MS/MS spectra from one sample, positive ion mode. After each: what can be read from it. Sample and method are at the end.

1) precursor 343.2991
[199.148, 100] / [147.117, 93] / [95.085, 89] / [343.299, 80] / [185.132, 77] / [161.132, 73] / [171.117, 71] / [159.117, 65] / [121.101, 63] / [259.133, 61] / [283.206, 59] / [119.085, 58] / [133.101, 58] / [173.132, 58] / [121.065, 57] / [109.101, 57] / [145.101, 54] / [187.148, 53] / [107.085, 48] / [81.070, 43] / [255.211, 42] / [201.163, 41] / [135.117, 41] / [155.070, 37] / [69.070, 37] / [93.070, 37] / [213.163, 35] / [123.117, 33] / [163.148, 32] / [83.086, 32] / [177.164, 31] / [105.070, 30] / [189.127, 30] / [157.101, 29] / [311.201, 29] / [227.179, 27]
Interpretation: Composition C24H39O+; not identified further. Observed at 7.1 min.
Peak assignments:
  m/z 343.299 C24H39O+ (precursor)
  m/z 255.211 C19H27+ (loss of C5H12O)
  m/z 227.179 C17H23+
  m/z 213.163 C16H21+
  m/z 201.163 C15H21+
  m/z 199.148 C15H19+
  m/z 189.127 C13H17O+
  m/z 187.148 C14H19+
  m/z 185.132 C14H17+
  m/z 177.164 C13H21+
  m/z 173.132 C13H17+
  m/z 171.117 C13H15+
  m/z 163.148 C12H19+
  m/z 161.132 C12H17+
  m/z 159.117 C12H15+
  m/z 157.101 C12H13+
  m/z 147.117 C11H15+
  m/z 145.101 C11H13+
  m/z 121.065 C8H9O+
  m/z 119.085 C9H11+
  m/z 109.101 C8H13+
  m/z 107.085 C8H11+
  m/z 105.070 C8H9+
  m/z 95.085 C7H11+
  m/z 93.070 C7H9+
  m/z 83.086 C6H11+
  m/z 81.070 C6H9+
  m/z 69.070 C5H9+

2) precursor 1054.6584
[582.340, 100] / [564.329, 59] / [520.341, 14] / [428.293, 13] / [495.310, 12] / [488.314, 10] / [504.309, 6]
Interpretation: No annotation. Observed at 7.2 min.

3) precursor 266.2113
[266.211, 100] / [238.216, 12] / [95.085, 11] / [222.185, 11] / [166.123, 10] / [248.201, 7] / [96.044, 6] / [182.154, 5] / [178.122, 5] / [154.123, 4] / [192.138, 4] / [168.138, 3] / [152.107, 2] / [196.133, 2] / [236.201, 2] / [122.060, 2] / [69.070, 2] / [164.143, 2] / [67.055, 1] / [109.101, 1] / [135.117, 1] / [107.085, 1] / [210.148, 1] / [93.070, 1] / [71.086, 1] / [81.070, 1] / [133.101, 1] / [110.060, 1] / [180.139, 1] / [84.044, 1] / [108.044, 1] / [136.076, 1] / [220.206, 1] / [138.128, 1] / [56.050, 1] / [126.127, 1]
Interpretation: Composition C16H28NO2+; not identified further. Observed at 7.0 min.
Peak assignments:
  m/z 266.211 C16H28NO2+ (precursor)
  m/z 248.201 C16H26NO+ (loss of H2O)
  m/z 238.216 C15H28NO+ (loss of CO)
  m/z 236.201 C15H26NO+ (loss of CH2O)
  m/z 222.185 C14H24NO+ (loss of C2H4O)
  m/z 220.206 C15H26N+ (loss of CH2O2)
  m/z 210.148 C12H20NO2+ (loss of C4H8)
  m/z 196.133 C11H18NO2+ (loss of C5H10)
  m/z 192.138 C12H18NO+ (loss of C4H10O)
  m/z 182.154 C11H20NO+ (loss of C5H8O)
  m/z 180.139 C11H18NO+ (loss of C5H10O)
  m/z 178.122 C11H16NO+ (loss of C5H12O)
  m/z 168.138 C10H18NO+ (loss of C6H10O)
  m/z 166.123 C10H16NO+
  m/z 164.143 C11H18N+
  m/z 154.123 C9H16NO+
  m/z 152.107 C9H14NO+
  m/z 138.128 C9H16N+
  m/z 136.076 C8H10NO+
  m/z 126.127 C8H16N+
  m/z 122.060 C7H8NO+
  m/z 110.060 C6H8NO+
  m/z 109.101 C8H13+
  m/z 108.044 C6H6NO+
  m/z 107.085 C8H11+
  m/z 96.044 C5H6NO+
  m/z 95.085 C7H11+
  m/z 93.070 C7H9+
  m/z 84.044 C4H6NO+
  m/z 81.070 C6H9+
  m/z 71.086 C5H11+
  m/z 69.070 C5H9+
  m/z 67.055 C5H7+
  m/z 56.050 C3H6N+

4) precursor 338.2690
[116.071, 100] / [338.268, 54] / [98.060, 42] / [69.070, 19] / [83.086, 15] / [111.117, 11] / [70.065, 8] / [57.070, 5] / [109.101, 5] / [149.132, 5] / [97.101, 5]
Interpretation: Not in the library, but it fragments like FA 15:1 amide of glutamic acid offset by -31.9898 = -O2. (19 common, 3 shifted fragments) Ion C20H36NO3+, neutral C20H35NO3. The link is tentative. Observed at 7.0 min.
Peak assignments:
  m/z 338.268 C20H36NO3+ (precursor)
  m/z 149.132 C11H17+
  m/z 116.071 C5H10NO2+
  m/z 111.117 C8H15+
  m/z 109.101 C8H13+
  m/z 98.060 C5H8NO+
  m/z 97.101 C7H13+
  m/z 83.086 C6H11+
  m/z 70.065 C4H8N+
  m/z 69.070 C5H9+
  m/z 57.070 C4H9+

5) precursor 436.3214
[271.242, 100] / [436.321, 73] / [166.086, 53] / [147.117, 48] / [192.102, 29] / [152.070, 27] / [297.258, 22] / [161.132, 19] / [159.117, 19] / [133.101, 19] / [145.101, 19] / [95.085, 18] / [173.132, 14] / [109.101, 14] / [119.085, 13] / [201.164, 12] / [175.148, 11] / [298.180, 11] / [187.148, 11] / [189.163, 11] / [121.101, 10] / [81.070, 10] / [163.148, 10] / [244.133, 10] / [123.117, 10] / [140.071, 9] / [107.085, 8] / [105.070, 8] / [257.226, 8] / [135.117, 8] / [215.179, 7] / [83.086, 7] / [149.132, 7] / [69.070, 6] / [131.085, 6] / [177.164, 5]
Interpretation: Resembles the [M+H]+ spectrum of a known compound (CC(C=CC1=C(C)CCCC1(C)C)=CC=CC(C)=CCNC(Cc1ccccc1)C(=O)O, m/z 434.3054); the precursor differs by +H2. (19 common, 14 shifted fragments) Ion C29H42NO2+, neutral C29H41NO2. Treat the relationship as a lead only. Observed at 7.2 min.
Peak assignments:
  m/z 436.321 C29H42NO2+ (precursor)
  m/z 271.242 C20H31+
  m/z 215.179 C16H23+
  m/z 201.164 C15H21+
  m/z 189.163 C14H21+
  m/z 187.148 C14H19+
  m/z 177.164 C13H21+
  m/z 175.148 C13H19+
  m/z 173.132 C13H17+
  m/z 166.086 C9H12NO2+
  m/z 163.148 C12H19+
  m/z 161.132 C12H17+
  m/z 159.117 C12H15+
  m/z 149.132 C11H17+
  m/z 147.117 C11H15+
  m/z 145.101 C11H13+
  m/z 131.085 C10H11+
  m/z 119.085 C9H11+
  m/z 109.101 C8H13+
  m/z 107.085 C8H11+
  m/z 105.070 C8H9+
  m/z 95.085 C7H11+
  m/z 83.086 C6H11+
  m/z 81.070 C6H9+
  m/z 69.070 C5H9+

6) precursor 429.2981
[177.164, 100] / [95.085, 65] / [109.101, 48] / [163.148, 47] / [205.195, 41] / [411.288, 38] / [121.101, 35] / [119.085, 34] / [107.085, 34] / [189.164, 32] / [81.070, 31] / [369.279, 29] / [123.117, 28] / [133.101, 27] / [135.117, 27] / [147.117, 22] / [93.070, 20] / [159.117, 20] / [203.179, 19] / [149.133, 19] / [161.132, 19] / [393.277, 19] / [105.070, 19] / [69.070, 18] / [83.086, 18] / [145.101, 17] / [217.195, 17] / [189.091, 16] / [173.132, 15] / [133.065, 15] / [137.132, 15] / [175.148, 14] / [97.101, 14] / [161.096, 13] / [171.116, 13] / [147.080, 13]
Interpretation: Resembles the [M+H]+ spectrum of Bufalin (CC12CCC(O)CC1CCC1C2CCC2(C)C(c3ccc(=O)oc3)CCC12O, m/z 387.2530); the precursor differs by +C3H6. (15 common, 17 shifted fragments) Formula C27H40O4, [M+H]+. The link is tentative. Observed at 7.1 min.
Peak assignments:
  m/z 411.288 C27H39O3+ (loss of H2O)
  m/z 393.277 C27H37O2+ (loss of 2 H2O)
  m/z 217.195 C16H25+
  m/z 203.179 C15H23+
  m/z 189.164 C14H21+
  m/z 189.091 C12H13O2+
  m/z 177.164 C13H21+
  m/z 175.148 C13H19+
  m/z 173.132 C13H17+
  m/z 171.116 C13H15+
  m/z 163.148 C12H19+
  m/z 161.132 C12H17+
  m/z 161.096 C11H13O+
  m/z 159.117 C12H15+
  m/z 149.133 C11H17+
  m/z 147.117 C11H15+
  m/z 147.080 C10H11O+
  m/z 145.101 C11H13+
  m/z 137.132 C10H17+
  m/z 133.065 C9H9O+
  m/z 119.085 C9H11+
  m/z 109.101 C8H13+
  m/z 107.085 C8H11+
  m/z 105.070 C8H9+
  m/z 95.085 C7H11+
  m/z 93.070 C7H9+
  m/z 83.086 C6H11+
  m/z 81.070 C6H9+

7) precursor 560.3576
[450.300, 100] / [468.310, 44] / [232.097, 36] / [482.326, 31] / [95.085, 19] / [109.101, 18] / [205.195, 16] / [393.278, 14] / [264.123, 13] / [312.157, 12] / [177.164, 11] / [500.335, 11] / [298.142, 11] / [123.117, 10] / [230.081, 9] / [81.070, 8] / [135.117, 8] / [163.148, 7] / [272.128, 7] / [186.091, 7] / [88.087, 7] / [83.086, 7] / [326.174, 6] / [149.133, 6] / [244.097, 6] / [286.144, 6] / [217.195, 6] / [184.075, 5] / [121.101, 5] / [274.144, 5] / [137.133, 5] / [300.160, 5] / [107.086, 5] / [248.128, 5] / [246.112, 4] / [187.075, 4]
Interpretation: Likely formula C32H49NO7 ([M+H]+, ion C32H50NO7+). Class: Prenol lipids. Observed at 7.1 min.
Peak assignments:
  m/z 500.335 C30H46NO5+ (loss of C2H4O2)
  m/z 482.326 C30H44NO4+ (loss of C2H6O3)
  m/z 468.310 C29H42NO4+ (loss of C3H8O3)
  m/z 450.300 C29H40NO3+
  m/z 393.278 C27H37O2+
  m/z 326.174 C20H24NO3+
  m/z 312.157 C16H24O6+•
  m/z 300.160 C18H22NO3+
  m/z 298.142 C15H22O6+•
  m/z 286.144 C17H20NO3+
  m/z 274.144 C16H20NO3+
  m/z 272.128 C16H18NO3+
  m/z 264.123 C14H18NO4+
  m/z 248.128 C14H18NO3+
  m/z 246.112 C14H16NO3+
  m/z 244.097 C14H14NO3+
  m/z 232.097 C13H14NO3+
  m/z 230.081 C13H12NO3+
  m/z 217.195 C16H25+
  m/z 205.195 C15H25+
  m/z 187.075 C12H11O2+
  m/z 186.091 C12H12NO+
  m/z 184.075 C12H10NO+
  m/z 177.164 C13H21+
  m/z 163.148 C12H19+
  m/z 149.133 C11H17+
  m/z 137.133 C10H17+
  m/z 109.101 C8H13+
  m/z 107.086 C8H11+
  m/z 95.085 C7H11+
  m/z 83.086 C6H11+
  m/z 81.070 C6H9+

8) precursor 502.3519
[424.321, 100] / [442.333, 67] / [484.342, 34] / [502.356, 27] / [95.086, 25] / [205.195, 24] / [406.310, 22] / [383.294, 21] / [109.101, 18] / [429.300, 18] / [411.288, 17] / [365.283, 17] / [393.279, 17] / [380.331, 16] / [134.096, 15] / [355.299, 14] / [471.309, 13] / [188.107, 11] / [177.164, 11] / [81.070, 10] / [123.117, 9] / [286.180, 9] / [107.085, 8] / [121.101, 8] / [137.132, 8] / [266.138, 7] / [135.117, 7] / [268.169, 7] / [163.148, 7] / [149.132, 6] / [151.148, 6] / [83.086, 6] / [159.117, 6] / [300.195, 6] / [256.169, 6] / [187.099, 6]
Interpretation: Composition C30H48NO5+; not identified further. Observed at 7.0 min.
Peak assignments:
  m/z 502.356 C30H48NO5+ (precursor)
  m/z 484.342 C30H46NO4+ (loss of H2O)
  m/z 471.309 C29H43O5+ (loss of CH5N)
  m/z 442.333 C28H44NO3+ (loss of C2H4O2)
  m/z 429.300 C27H41O4+ (loss of C3H7NO)
  m/z 424.321 C28H42NO2+ (loss of C2H6O3)
  m/z 411.288 C27H39O3+ (loss of C3H9NO2)
  m/z 406.310 C28H40NO+ (loss of C2H8O4)
  m/z 393.279 C27H37O2+
  m/z 383.294 C26H39O2+
  m/z 380.331 C27H42N+
  m/z 365.283 C26H37O+
  m/z 355.299 C25H39O+
  m/z 300.195 C19H26NO2+
  m/z 286.180 C18H24NO2+
  m/z 268.169 C18H22NO+
  m/z 266.138 C14H20NO4+
  m/z 256.169 C17H22NO+
  m/z 205.195 C15H25+
  m/z 188.107 C12H14NO+
  m/z 177.164 C13H21+
  m/z 163.148 C12H19+
  m/z 159.117 C12H15+
  m/z 151.148 C11H19+
  m/z 149.132 C11H17+
  m/z 137.132 C10H17+
  m/z 134.096 C9H12N+
  m/z 109.101 C8H13+
  m/z 107.085 C8H11+
  m/z 95.086 C7H11+
  m/z 83.086 C6H11+
  m/z 81.070 C6H9+

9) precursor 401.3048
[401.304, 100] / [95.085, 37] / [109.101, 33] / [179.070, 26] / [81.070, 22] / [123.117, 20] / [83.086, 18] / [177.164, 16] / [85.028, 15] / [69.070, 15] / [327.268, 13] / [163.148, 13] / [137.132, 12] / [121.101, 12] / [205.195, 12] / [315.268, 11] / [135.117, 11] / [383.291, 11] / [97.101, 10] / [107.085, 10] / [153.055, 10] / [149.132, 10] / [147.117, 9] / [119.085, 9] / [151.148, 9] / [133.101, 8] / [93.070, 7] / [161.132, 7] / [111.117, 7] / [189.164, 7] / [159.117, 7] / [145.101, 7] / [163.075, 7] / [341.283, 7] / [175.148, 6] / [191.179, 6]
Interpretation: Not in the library, but it fragments like Alpha-Boswellic acid (CC1(C)CCC2(C)CCC3(C)C(=CCC4C5(C)CCC(O)C(C)(C(=O)O)C5CCC43C)C2C1) offset by -56.0626 = -C4H8. 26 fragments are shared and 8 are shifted. That gives C26H40O3 ([M+H]+). The formula is firmer than the structure. Observed at 7.0 min.
Peak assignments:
  m/z 401.304 C26H41O3+ (precursor)
  m/z 205.195 C15H25+
  m/z 191.179 C14H23+
  m/z 189.164 C14H21+
  m/z 177.164 C13H21+
  m/z 175.148 C13H19+
  m/z 163.148 C12H19+
  m/z 163.075 C10H11O2+
  m/z 161.132 C12H17+
  m/z 159.117 C12H15+
  m/z 153.055 C8H9O3+
  m/z 149.132 C11H17+
  m/z 147.117 C11H15+
  m/z 145.101 C11H13+
  m/z 137.132 C10H17+
  m/z 119.085 C9H11+
  m/z 111.117 C8H15+
  m/z 109.101 C8H13+
  m/z 107.085 C8H11+
  m/z 97.101 C7H13+
  m/z 95.085 C7H11+
  m/z 93.070 C7H9+
  m/z 83.086 C6H11+
  m/z 81.070 C6H9+
  m/z 69.070 C5H9+

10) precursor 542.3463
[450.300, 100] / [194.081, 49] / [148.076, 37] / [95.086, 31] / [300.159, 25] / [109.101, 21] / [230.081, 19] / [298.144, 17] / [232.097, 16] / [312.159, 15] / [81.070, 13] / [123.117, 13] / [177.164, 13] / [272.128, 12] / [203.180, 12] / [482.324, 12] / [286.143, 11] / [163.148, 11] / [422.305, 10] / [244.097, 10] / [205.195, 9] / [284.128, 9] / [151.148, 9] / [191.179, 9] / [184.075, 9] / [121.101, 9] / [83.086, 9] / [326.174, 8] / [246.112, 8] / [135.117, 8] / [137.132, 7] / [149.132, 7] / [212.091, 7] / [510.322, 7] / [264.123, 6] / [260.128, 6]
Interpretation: Likely formula C32H47NO6 ([M+H]+, ion C32H48NO6+). Observed at 7.2 min.
Peak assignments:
  m/z 510.322 C31H44NO5+ (loss of CH4O)
  m/z 450.300 C29H40NO3+ (loss of C3H8O3)
  m/z 422.305 C28H40NO2+
  m/z 326.174 C20H24NO3+
  m/z 312.159 C19H22NO3+
  m/z 300.159 C18H22NO3+
  m/z 298.144 C18H20NO3+
  m/z 286.143 C17H20NO3+
  m/z 284.128 C17H18NO3+
  m/z 272.128 C16H18NO3+
  m/z 264.123 C14H18NO4+
  m/z 260.128 C15H18NO3+
  m/z 246.112 C14H16NO3+
  m/z 244.097 C14H14NO3+
  m/z 232.097 C13H14NO3+
  m/z 230.081 C13H12NO3+
  m/z 212.091 C10H14NO4+
  m/z 205.195 C15H25+
  m/z 203.180 C15H23+
  m/z 194.081 C10H12NO3+
  m/z 191.179 C14H23+
  m/z 184.075 C12H10NO+
  m/z 177.164 C13H21+
  m/z 163.148 C12H19+
  m/z 151.148 C11H19+
  m/z 149.132 C11H17+
  m/z 148.076 C9H10NO+
  m/z 137.132 C10H17+
  m/z 109.101 C8H13+
  m/z 95.086 C7H11+
  m/z 83.086 C6H11+
  m/z 81.070 C6H9+

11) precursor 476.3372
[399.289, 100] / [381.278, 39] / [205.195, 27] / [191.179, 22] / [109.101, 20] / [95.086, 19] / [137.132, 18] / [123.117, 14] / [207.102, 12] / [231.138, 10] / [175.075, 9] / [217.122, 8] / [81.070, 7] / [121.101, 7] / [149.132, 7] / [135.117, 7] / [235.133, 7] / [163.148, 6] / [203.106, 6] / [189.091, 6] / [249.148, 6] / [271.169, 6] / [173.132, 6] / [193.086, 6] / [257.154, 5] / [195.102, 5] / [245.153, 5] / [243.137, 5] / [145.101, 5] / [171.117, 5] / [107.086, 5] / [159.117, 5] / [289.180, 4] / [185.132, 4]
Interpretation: Composition C28H46NO5+; not identified further. Class: Prenol lipids. Observed at 7.1 min.
Peak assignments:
  m/z 399.289 C26H39O3+ (loss of C2H7NO2)
  m/z 381.278 C26H37O2+ (loss of C2H9NO3)
  m/z 289.180 C18H25O3+
  m/z 271.169 C18H23O2+
  m/z 257.154 C17H21O2+
  m/z 249.148 C15H21O3+
  m/z 245.153 C16H21O2+
  m/z 243.137 C16H19O2+
  m/z 235.133 C14H19O3+
  m/z 231.138 C15H19O2+
  m/z 217.122 C14H17O2+
  m/z 207.102 C12H15O3+
  m/z 205.195 C15H25+
  m/z 203.106 C13H15O2+
  m/z 195.102 C11H15O3+
  m/z 193.086 C11H13O3+
  m/z 191.179 C14H23+
  m/z 189.091 C12H13O2+
  m/z 185.132 C14H17+
  m/z 175.075 C11H11O2+
  m/z 173.132 C13H17+
  m/z 171.117 C13H15+
  m/z 163.148 C12H19+
  m/z 159.117 C12H15+
  m/z 149.132 C11H17+
  m/z 145.101 C11H13+
  m/z 137.132 C10H17+
  m/z 109.101 C8H13+
  m/z 107.086 C8H11+
  m/z 95.086 C7H11+
  m/z 81.070 C6H9+

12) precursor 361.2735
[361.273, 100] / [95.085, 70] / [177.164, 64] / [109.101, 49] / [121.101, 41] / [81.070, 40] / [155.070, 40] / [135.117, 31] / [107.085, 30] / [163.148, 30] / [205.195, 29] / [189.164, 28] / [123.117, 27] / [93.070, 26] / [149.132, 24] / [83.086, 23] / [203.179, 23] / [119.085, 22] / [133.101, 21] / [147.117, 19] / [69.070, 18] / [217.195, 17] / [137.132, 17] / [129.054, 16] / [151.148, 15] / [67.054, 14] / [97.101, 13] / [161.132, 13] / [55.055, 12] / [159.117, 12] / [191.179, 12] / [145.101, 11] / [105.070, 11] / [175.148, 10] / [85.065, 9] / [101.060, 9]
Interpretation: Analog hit: Lithocholic acid | CC(CCC(=O)O)C1CCC2C3CCC4CC(O)CCC4(C)C3CCC12C | [M+H-H2O]+ | delta +1.9793 | +O -CH2. (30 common, 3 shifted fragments) Ion formula C23H37O3+. The scaffold is a hypothesis. Observed at 7.0 min.
Peak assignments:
  m/z 361.273 C23H37O3+ (precursor)
  m/z 217.195 C16H25+
  m/z 203.179 C15H23+
  m/z 189.164 C14H21+
  m/z 177.164 C13H21+
  m/z 175.148 C13H19+
  m/z 163.148 C12H19+
  m/z 161.132 C12H17+
  m/z 159.117 C12H15+
  m/z 155.070 C8H11O3+
  m/z 149.132 C11H17+
  m/z 147.117 C11H15+
  m/z 145.101 C11H13+
  m/z 137.132 C10H17+
  m/z 119.085 C9H11+
  m/z 109.101 C8H13+
  m/z 107.085 C8H11+
  m/z 105.070 C8H9+
  m/z 101.060 C5H9O2+
  m/z 97.101 C7H13+
  m/z 95.085 C7H11+
  m/z 93.070 C7H9+
  m/z 85.065 C5H9O+
  m/z 83.086 C6H11+
  m/z 81.070 C6H9+
  m/z 69.070 C5H9+
  m/z 67.054 C5H7+

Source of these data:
Source given for the study: environmental samples
Acquired on: Q Exactive
Study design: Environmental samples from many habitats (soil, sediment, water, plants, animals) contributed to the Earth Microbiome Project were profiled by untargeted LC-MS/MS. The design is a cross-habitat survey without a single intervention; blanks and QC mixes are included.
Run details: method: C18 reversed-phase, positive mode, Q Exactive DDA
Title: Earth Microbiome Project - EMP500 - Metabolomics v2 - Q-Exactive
